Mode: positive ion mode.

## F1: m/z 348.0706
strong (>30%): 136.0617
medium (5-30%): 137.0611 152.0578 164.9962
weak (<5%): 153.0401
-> Formula C10H14N5O7P, ion [M+H]+. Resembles adenosine 5'-monophosphate (c1nc2c(N)ncnc2n1C1OC(COP(=O)(O)O)C(O)C1O) but not peak for peak; possibly an isomer. Alternative with the same formula: 3'-AMP (Nc1ncnc2c1ncn2C1OC(CO)C(OP(=O)(O)O)C1O). Eluted at 21 s.

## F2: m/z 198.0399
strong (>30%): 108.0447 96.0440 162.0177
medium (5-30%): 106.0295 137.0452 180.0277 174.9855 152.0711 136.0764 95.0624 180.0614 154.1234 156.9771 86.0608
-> Likely formula C8H7NO5 ([M+H]+, ion C8H8NO5+). Eluted at 23 s.
Peak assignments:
- 96.0440: C5H6NO+
- 106.0295: C6H4NO+
- 108.0447: C6H6NO+
Ranked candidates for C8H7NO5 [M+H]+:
- Ichiba acid, Cc1ncc(C(=O)O)c(C(=O)O)c1O 44%
- other 56%

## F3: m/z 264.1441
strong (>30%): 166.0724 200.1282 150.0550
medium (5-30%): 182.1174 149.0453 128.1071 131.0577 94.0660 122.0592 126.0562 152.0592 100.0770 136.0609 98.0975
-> Likely formula C11H21NO6 ([M+H]+, ion C11H22NO6+). Eluted at 24 s.
Peak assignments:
- 94.0660: C6H8N+
- 98.0975: C6H12N+
- 126.0562: C6H8NO2+
- 128.1071: C7H14NO+
- 136.0609: C4H10NO4+
- 149.0453: C5H9O5+
- 150.0550: C8H8NO2+
- 166.0724: C5H12NO5+
- 182.1174: C10H16NO2+
- 200.1282: C10H18NO3+
Ranked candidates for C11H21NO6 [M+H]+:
- CC(C)CC(NCC(=O)C(O)C(O)CO)C(=O)O 12%
- CC(C)CC(NCC1(O)OCC(O)C1O)C(=O)O (in silico) 11%
- other 77%

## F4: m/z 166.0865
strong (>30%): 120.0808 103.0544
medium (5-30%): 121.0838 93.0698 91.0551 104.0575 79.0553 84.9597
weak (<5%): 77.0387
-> C9H11NO2, seen as [M+H]+. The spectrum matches Phenylalanine, NC(Cc1ccccc1)C(=O)O (MSI level 2). Eluted at 32 s.
Peak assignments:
- 79.0553: C6H7+
- 91.0551: C7H7+ benzyl/tropylium
- 93.0698: C7H9+
- 103.0544: C8H7+
- 120.0808: C8H10N+ phenylalanine immonium

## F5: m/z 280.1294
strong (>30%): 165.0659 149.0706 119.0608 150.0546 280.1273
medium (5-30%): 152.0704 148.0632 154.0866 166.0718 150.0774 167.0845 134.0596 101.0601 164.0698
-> The ion is C13H18N3O4+. Eluted at 156 s.
Peak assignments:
- 101.0601: C5H9O2+
- 119.0608: C7H7N2+
- 134.0596: C8H8NO+
- 148.0632: C8H8N2O+•
- 149.0706: C8H9N2O+
- 150.0546: C8H8NO2+
- 150.0774: C5H12NO4+
- 152.0704: C8H10NO2+
- 154.0866: C8H12NO2+
- 165.0659: C8H9N2O2+
- 280.1273: precursor
Ranked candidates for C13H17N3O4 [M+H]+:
- Cc1ncc(CO)c(C=NN2CCCC2C(=O)O)c1O (in silico) 12%
- other 88%

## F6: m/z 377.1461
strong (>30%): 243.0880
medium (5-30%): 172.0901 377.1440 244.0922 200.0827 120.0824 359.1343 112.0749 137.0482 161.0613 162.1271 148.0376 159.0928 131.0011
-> Riboflavin, Cc1cc2nc3c(=O)[nH]c(=O)nc-3n(CC(O)C(O)C(O)CO)c2cc1C; C17H20N4O6, [M+H]+. No standard was run. Likely class: Pteridines and derivatives. Eluted at 174 s.
Peak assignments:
- 159.0928: C10H11N2+
- 200.0827: C11H10N3O+
- 359.1343: C17H19N4O5+
- 377.1440: precursor
Ranked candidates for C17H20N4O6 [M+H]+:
- Riboflavin, Cc1cc2nc3c(=O)[nH]c(=O)nc-3n(CC(O)C(O)C(O)CO)c2cc1C 91%
- other 9%

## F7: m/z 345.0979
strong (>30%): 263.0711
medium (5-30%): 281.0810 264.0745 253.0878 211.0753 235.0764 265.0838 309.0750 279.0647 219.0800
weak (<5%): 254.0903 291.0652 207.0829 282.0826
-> Likely formula C18H16O7 ([M+H]+, ion C18H17O7+). Eluted at 178 s.
Peak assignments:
- 211.0753: C14H11O2+
- 219.0800: C16H11O+
- 235.0764: C16H11O2+
- 253.0878: C16H13O3+
- 263.0711: C17H11O3+
- 279.0647: C17H11O4+
- 281.0810: C17H13O4+
- 291.0652: C18H11O4+
- 309.0750: C18H13O5+

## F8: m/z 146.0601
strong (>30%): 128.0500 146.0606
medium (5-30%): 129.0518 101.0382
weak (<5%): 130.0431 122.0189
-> The ion is C9H8NO+. Likely class: Isoquinolines and derivatives. Eluted at 181 s.
Peak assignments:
- 101.0382: C8H5+
- 128.0500: C9H6N+
- 146.0606: precursor

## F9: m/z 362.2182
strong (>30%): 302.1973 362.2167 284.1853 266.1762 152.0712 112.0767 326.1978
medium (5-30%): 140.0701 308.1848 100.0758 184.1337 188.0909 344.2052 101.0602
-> Likely formula C17H31NO7 ([M+H]+, ion C17H32NO7+). Eluted at 182 s.
Peak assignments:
- 100.0758: C5H10NO+
- 101.0602: C5H9O2+
- 112.0767: C6H10NO+
- 140.0701: C7H10NO2+
- 152.0712: C8H10NO2+
- 184.1337: C10H18NO2+
- 266.1762: C15H24NO3+
- 284.1853: C15H26NO4+
- 302.1973: C15H28NO5+
- 308.1848: C17H26NO4+
- 326.1978: C17H28NO5+
- 362.2167: precursor

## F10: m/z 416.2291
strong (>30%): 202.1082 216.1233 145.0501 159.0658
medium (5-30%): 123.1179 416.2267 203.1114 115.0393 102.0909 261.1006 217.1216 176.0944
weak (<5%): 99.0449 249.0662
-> Likely formula C20H33NO8 ([M+H]+, ion C20H34NO8+). Eluted at 183 s.
Peak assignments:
- 99.0449: C5H7O2+
- 102.0909: C5H12NO+
- 115.0393: C5H7O3+
- 123.1179: C9H15+
- 145.0501: C6H9O4+
- 159.0658: C7H11O4+
- 202.1082: C9H16NO4+
- 216.1233: C10H18NO4+
- 217.1216: C14H17O2+
- 416.2267: precursor
Ranked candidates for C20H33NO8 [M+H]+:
- COC(=O)CCC(=O)OC1CC(C)(C)N(CCOC(=O)CCC(=O)O)C(C)(C)C1 (in silico) 21%
- other 79%

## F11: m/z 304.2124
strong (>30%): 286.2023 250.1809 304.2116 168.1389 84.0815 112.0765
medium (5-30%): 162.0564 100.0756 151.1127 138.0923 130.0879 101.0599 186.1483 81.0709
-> Likely formula C15H29NO5 ([M+H]+, ion C15H30NO5+). Eluted at 184 s.
Peak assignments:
- 81.0709: C6H9+
- 84.0815: C5H10N+
- 100.0756: C5H10NO+
- 101.0599: C5H9O2+
- 112.0765: C6H10NO+
- 138.0923: C8H12NO+
- 151.1127: C10H15O+
- 168.1389: C10H18NO+
- 186.1483: C10H20NO2+
- 250.1809: C15H24NO2+
- 286.2023: C15H28NO4+
- 304.2116: precursor
Ranked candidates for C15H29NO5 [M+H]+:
- O=C(O)CCCCCCCC(O)CNCCCCC(=O)O (in silico) 11%
- other 89%

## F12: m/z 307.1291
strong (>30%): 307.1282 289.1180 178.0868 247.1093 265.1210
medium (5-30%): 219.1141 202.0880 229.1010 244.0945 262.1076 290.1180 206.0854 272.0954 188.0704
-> The ion is C15H19N2O5+. Eluted at 187 s.
Peak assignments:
- 178.0868: C10H12NO2+
- 188.0704: C11H10NO2+
- 202.0880: C12H12NO2+
- 206.0854: C14H10N2+•
- 219.1141: C12H15N2O2+
- 247.1093: C13H15N2O3+
- 262.1076: C14H16NO4+
- 289.1180: C15H17N2O4+
- 307.1282: precursor

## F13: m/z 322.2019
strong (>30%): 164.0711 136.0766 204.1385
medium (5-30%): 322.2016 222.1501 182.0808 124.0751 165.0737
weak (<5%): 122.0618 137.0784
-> The ion is C18H28NO4+. Eluted at 193 s.
Peak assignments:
- 124.0751: C7H10NO+
- 136.0766: C8H10NO+
- 164.0711: C9H10NO2+
- 182.0808: C9H12NO3+
- 204.1385: C13H18NO+
- 222.1501: C13H20NO2+
- 322.2016: precursor

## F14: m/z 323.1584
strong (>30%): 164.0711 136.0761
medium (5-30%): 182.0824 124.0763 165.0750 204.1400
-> The ion is C16H23N2O5+. Eluted at 194 s.
Peak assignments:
- 124.0763: C7H10NO+
- 136.0761: C8H10NO+
- 164.0711: C9H10NO2+
- 182.0824: C9H12NO3+
- 204.1400: C13H18NO+

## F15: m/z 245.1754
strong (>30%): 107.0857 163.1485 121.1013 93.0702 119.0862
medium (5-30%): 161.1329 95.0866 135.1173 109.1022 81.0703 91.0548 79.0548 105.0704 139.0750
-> Likely formula C13H24O4 ([M+H]+, ion C13H25O4+). Likely class: Prenol lipids. Eluted at 197 s.
Peak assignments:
- 79.0548: C6H7+
- 81.0703: C6H9+
- 91.0548: C7H7+
- 93.0702: C7H9+
- 95.0866: C7H11+
- 105.0704: C8H9+
- 107.0857: C8H11+
- 109.1022: C8H13+
- 119.0862: C9H11+
- 121.1013: C9H13+
- 135.1173: C10H15+
- 161.1329: C12H17+
- 163.1485: C12H19+

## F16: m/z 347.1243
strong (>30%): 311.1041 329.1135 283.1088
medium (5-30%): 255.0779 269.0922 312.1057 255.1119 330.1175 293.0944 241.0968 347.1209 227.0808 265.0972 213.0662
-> Likely formula C17H18N2O6 ([M+H]+, ion C17H19N2O6+). Eluted at 208 s.
Peak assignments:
- 213.0662: C12H9N2O2+
- 227.0808: C13H11N2O2+
- 241.0968: C14H13N2O2+
- 255.0779: C14H11N2O3+
- 265.0972: C16H13N2O2+
- 269.0922: C15H13N2O3+
- 283.1088: C16H15N2O3+
- 293.0944: C17H13N2O3+
- 311.1041: C17H15N2O4+
- 329.1135: C17H17N2O5+
- 347.1209: precursor
Ranked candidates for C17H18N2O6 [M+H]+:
- O=Cc1cc(CCC(=O)O)c(Cc2[nH]c(C=O)cc2CCC(=O)O)[nH]1 20%
- other 80%

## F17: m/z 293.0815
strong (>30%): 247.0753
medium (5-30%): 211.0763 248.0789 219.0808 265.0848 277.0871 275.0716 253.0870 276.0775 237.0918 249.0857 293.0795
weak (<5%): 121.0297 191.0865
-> The ion is C18H13O4+. Eluted at 210 s.
Peak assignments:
- 121.0297: C7H5O2+
- 191.0865: C15H11+
- 211.0763: C14H11O2+
- 219.0808: C16H11O+
- 237.0918: C16H13O2+
- 247.0753: C17H11O2+
- 275.0716: C18H11O3+
- 293.0795: precursor
Ranked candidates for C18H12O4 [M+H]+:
- 2,3-bis(4-hydroxyphenyl)cyclohexa-2,5-diene-1,4-dione, O=C1C=CC(=O)C(c2ccc(O)cc2)=C1c1ccc(O)cc1 6%
- 4,5,9-trihydroxy-2-methylbenzo[b]fluoren-10-one, Cc1cc(O)c2c(c1)C=C1C(=O)c3c(O)cccc3C(O)=C12 4%
- other 90%

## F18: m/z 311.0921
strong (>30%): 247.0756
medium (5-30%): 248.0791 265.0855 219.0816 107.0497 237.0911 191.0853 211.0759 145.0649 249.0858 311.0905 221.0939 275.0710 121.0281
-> Likely formula C18H14O5 ([M+H]+, ion C18H15O5+). Eluted at 212 s.
Peak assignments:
- 107.0497: C7H7O+
- 121.0281: C7H5O2+
- 145.0649: C10H9O+
- 191.0853: C15H11+
- 211.0759: C14H11O2+
- 219.0816: C16H11O+
- 237.0911: C16H13O2+
- 247.0756: C17H11O2+
- 265.0855: C17H13O3+
- 275.0710: C18H11O3+
- 311.0905: precursor

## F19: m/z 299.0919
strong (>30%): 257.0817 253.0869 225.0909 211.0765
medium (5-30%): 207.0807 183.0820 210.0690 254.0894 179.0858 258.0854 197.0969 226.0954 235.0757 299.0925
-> The ion is C17H15O5+. Eluted at 212 s.
Peak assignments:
- 179.0858: C14H11+
- 183.0820: C13H11O+
- 197.0969: C14H13O+
- 207.0807: C15H11O+
- 210.0690: C14H10O2+•
- 211.0765: C14H11O2+
- 225.0909: C15H13O2+
- 235.0757: C16H11O2+
- 253.0869: C16H13O3+
- 257.0817: C15H13O4+
- 299.0925: precursor

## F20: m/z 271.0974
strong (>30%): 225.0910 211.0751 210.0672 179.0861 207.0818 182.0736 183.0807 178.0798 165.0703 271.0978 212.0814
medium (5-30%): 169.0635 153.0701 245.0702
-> Likely formula C16H14O4 ([M+H]+, ion C16H15O4+). Eluted at 213 s.
Peak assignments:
- 153.0701: C12H9+
- 165.0703: C13H9+
- 179.0861: C14H11+
- 182.0736: C13H10O+•
- 183.0807: C13H11O+
- 207.0818: C15H11O+
- 210.0672: C14H10O2+•
- 211.0751: C14H11O2+
- 225.0910: C15H13O2+
- 271.0978: precursor

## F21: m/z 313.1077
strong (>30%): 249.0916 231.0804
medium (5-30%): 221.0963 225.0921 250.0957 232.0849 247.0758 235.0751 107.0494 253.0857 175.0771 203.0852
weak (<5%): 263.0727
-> Likely formula C18H16O5 ([M+H]+, ion C18H17O5+). Eluted at 217 s.
Peak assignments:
- 107.0494: C7H7O+
- 203.0852: C16H11+
- 221.0963: C16H13O+
- 225.0921: C15H13O2+
- 231.0804: C17H11O+
- 235.0751: C16H11O2+
- 247.0758: C17H11O2+
- 249.0916: C17H13O2+
- 253.0857: C16H13O3+

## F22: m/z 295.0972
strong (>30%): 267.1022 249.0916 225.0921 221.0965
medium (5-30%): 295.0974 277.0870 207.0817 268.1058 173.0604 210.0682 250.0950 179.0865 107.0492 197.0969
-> The ion is C18H15O4+. Eluted at 223 s.
Peak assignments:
- 107.0492: C7H7O+
- 173.0604: C11H9O2+
- 179.0865: C14H11+
- 197.0969: C14H13O+
- 207.0817: C15H11O+
- 210.0682: C14H10O2+•
- 221.0965: C16H13O+
- 225.0921: C15H13O2+
- 249.0916: C17H13O2+
- 267.1022: C17H15O3+
- 277.0870: C18H13O3+
- 295.0974: precursor

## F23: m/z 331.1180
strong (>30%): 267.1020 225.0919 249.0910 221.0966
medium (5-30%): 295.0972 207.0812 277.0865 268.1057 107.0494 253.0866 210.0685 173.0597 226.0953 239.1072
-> Likely formula C18H18O6 ([M+H]+, ion C18H19O6+). Eluted at 225 s.
Peak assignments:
- 107.0494: C7H7O+
- 173.0597: C11H9O2+
- 207.0812: C15H11O+
- 210.0685: C14H10O2+•
- 221.0966: C16H13O+
- 225.0919: C15H13O2+
- 239.1072: C16H15O2+
- 249.0910: C17H13O2+
- 253.0866: C16H13O3+
- 267.1020: C17H15O3+
- 277.0865: C18H13O3+
- 295.0972: C18H15O4+

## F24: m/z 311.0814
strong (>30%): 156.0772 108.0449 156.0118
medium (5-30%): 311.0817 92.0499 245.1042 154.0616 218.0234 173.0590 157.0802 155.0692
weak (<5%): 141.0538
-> The ion is C12H15N4O4S+. Eluted at 233 s.
Peak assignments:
- 92.0499: C6H6N+
- 108.0449: C6H6NO+
- 154.0616: C6H8N3O2+
- 156.0118: C6H6NO2S+
- 156.0772: C6H10N3O2+
- 218.0234: C6H8N3O4S+
- 245.1042: C12H13N4O2+
- 311.0817: precursor

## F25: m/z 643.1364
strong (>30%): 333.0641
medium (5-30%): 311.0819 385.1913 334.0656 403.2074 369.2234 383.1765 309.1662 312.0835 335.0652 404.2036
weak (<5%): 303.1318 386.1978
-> The ion is C24H28N8NaO8S2+. Eluted at 235 s.
Peak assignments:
- 404.2036: C18H26N7O4+

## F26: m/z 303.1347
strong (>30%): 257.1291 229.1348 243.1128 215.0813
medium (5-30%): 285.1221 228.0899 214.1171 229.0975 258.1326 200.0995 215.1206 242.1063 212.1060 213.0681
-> Likely formula C16H18N2O4 ([M+H]+, ion C16H19N2O4+). Eluted at 236 s.
Peak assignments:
- 212.1060: C11H16O4+•
- 215.0813: C12H11N2O2+
- 228.0899: C13H12N2O2+•
- 229.0975: C13H13N2O2+
- 229.1348: C14H17N2O+
- 242.1063: C14H14N2O2+•
- 243.1128: C14H15N2O2+
- 257.1291: C15H17N2O2+
Ranked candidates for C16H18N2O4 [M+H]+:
- C=CC1=C(C)C(=O)NC1=CC1=C(C)C(CCC(=O)O)C(=O)N1 14%
- C=CC1=C(C)C(=CC2=C(C)C(CCC(=O)O)C(=O)N2)NC1=O 13%
- other 73%

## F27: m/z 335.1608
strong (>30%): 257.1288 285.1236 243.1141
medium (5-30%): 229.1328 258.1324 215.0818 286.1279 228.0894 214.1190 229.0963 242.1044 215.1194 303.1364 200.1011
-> Likely formula C17H22N2O5 ([M+H]+, ion C17H23N2O5+). Eluted at 237 s.
Peak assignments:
- 215.0818: C12H11N2O2+
- 215.1194: C13H15N2O+
- 228.0894: C13H12N2O2+•
- 229.1328: C14H17N2O+
- 242.1044: C11H16NO5+
- 243.1141: C14H15N2O2+
- 257.1288: C15H17N2O2+
- 285.1236: C16H17N2O3+
- 303.1364: C16H19N2O4+

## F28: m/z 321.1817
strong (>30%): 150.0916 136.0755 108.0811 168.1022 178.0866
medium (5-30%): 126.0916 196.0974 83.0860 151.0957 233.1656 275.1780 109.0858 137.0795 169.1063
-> Likely formula C17H24N2O4 ([M+H]+, ion C17H25N2O4+). Eluted at 239 s.
Peak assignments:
- 83.0860: C6H11+
- 108.0811: C7H10N+
- 126.0916: C7H12NO+
- 136.0755: C8H10NO+
- 150.0916: C9H12NO+
- 168.1022: C9H14NO2+
- 178.0866: C10H12NO2+
- 196.0974: C10H14NO3+
- 233.1656: C14H21N2O+

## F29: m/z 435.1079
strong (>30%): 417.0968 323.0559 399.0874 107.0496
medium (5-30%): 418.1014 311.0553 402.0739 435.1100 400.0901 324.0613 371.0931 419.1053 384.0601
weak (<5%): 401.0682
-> Likely formula C24H18O8 ([M+H]+, ion C24H19O8+). Eluted at 243 s.
Peak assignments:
- 107.0496: C7H7O+
- 311.0553: C17H11O6+
- 323.0559: C18H11O6+
- 371.0931: C23H15O5+
- 399.0874: C24H15O6+
- 401.0682: C23H13O7+
- 402.0739: C23H14O7+•
- 417.0968: C24H17O7+
- 435.1100: precursor

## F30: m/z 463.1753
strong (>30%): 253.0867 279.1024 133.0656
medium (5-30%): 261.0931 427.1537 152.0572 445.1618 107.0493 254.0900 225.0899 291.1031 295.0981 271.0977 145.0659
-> The ion is C27H27O7+. Eluted at 270 s.
Peak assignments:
- 107.0493: C7H7O+
- 133.0656: C9H9O+
- 145.0659: C10H9O+
- 253.0867: C16H13O3+
- 261.0931: C18H13O2+
- 271.0977: C16H15O4+
- 279.1024: C18H15O3+
- 291.1031: C19H15O3+
- 295.0981: C18H15O4+
- 427.1537: C27H23O5+

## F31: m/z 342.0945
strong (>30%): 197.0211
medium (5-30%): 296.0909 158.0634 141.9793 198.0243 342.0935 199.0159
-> Likely formula C14H19N3O3S2 ([M+H]+, ion C14H20N3O3S2+). Eluted at 276 s.
Peak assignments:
- 141.9793: C5H4NS2+
- 158.0634: C7H12NOS+
- 197.0211: C8H9N2S2+
- 296.0909: C13H18N3OS2+
- 342.0935: precursor
Ranked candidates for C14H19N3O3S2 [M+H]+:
- CCc1nc(C2=NC(C(=O)NC(C(=O)O)C(C)C)CS2)cs1 (in silico) 11%
- other 89%

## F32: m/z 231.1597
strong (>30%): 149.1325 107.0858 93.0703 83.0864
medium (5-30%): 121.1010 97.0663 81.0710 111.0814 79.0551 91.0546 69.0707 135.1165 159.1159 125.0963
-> Likely formula C12H22O4 ([M+H]+, ion C12H23O4+). Likely class: Fatty Acyls. Eluted at 287 s.
Peak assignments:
- 69.0707: C5H9+
- 79.0551: C6H7+
- 81.0710: C6H9+
- 83.0864: C6H11+
- 91.0546: C7H7+
- 93.0703: C7H9+
- 107.0858: C8H11+
- 111.0814: C7H11O+
- 121.1010: C9H13+
- 125.0963: C8H13O+
- 135.1165: C10H15+
- 149.1325: C11H17+

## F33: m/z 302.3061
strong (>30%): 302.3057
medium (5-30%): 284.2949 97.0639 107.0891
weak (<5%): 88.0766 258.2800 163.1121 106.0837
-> The ion is C18H40NO2+. Eluted at 356 s.
Peak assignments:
- 88.0766: C4H10NO+
- 258.2800: C16H36NO+
- 284.2949: C18H38NO+
- 302.3057: precursor

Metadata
Organism or sample type: Ceratotherium simum simum
Mass spectrometer: maXis
Preparation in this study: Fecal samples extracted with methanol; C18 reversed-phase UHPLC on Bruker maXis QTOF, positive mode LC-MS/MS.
Extract: methanol
Method: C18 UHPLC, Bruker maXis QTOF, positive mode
Material: feces
Data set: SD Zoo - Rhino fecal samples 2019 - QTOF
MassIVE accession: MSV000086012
